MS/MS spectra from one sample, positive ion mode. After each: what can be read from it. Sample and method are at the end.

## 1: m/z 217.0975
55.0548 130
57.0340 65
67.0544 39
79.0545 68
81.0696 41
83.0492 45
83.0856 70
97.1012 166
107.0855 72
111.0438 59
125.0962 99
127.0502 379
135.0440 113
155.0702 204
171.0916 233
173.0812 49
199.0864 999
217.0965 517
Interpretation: Likely formula C12H12N2O2 ([M+H]+, ion C12H13N2O2+). (p = 0.88). RT 166 s.
Peaks: 55.0548 C4H7+ (C8H6N2O2 lost); 57.0340 C3H5O+ (C9H8N2O lost); 79.0545 C6H7+ (C6H6N2O2 lost); 81.0696 C6H9+ (C6H4N2O2 lost); 83.0492 C5H7O+ (C7H6N2O lost); 107.0855 C8H11+ (C4H2N2O2 lost); 111.0438 C6H7O2+ (C6H6N2 lost); 127.0502 C5H7N2O2+ (C7H6 lost); 135.0440 C8H7O2+ (C4H6N2 lost); 171.0916 C11H11N2+ (CH2O2 lost); 199.0864 C12H11N2O+ (H2O lost); 217.0965 precursor

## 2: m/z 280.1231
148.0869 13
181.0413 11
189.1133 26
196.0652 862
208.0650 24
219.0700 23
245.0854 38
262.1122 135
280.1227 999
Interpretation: Likely formula C12H17N5OS ([M+H]+, ion C12H18N5OS+). (p = 0.97). RT 167 s.
Peaks: 196.0652 C7H10N5S+ (C5H8O lost); 245.0854 C12H13N4S+ (H2O + NH3 lost); 262.1122 C12H16N5S+ (H2O lost); 280.1227 precursor
Chance of each structure for C12H17N5OS [M+H]+: 0.19 CSc1nc(NCC=C(C)CO)c2c(ncn2C)n1; 0.06 CSc1nc(NCC=C(C)CO)c2ncn(C)c2n1 (in silico); 0.04 CSc1nc(N(C)CC=C(C)CO)c2[nH]cnc2n1 (in silico); 0.71 something else

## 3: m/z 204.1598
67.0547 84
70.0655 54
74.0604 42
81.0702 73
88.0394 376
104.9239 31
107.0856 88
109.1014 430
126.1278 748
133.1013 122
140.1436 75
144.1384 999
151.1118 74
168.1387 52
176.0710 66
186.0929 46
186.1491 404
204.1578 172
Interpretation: Level 3: related to the [M+H]+ ion of 2-amino-3-hydroxynonanoic acid, CCCCCCC(O)C(N)C(=O)O, with +CH2 (+14.0157 Da). Ion C10H22NO3+, neutral C10H21NO3. Most simply one more CH2 (methylated form or homolog), position undetermined. The formula is firmer than the structure. RT 169 s.
Peaks: 67.0547 C5H7+ (C5H15NO3 lost); 70.0655 C4H8N+ (C6H14O3 lost); 74.0604 C3H8NO+ (C7H14O2 lost); 81.0702 C6H9+ (C4H13NO3 lost); 88.0394 C3H6NO2+ (C7H16O lost); 107.0856 C8H11+ (C2H11NO3 lost); 109.1014 C8H13+ (C2H9NO3 lost); 126.1278 C8H16N+ (C2H6O3 lost); 140.1436 C9H18N+ (CH2O2 + H2O lost); 144.1384 C8H18NO+ (C2H4O2 lost); 151.1118 C10H15O+ (2 H2O + NH3 lost); 168.1387 C10H18NO+ (2 H2O lost); 186.1491 C10H20NO2+ (H2O lost); 204.1578 precursor

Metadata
Source given for the study: environmental samples
Acquired on: Q Exactive
Method: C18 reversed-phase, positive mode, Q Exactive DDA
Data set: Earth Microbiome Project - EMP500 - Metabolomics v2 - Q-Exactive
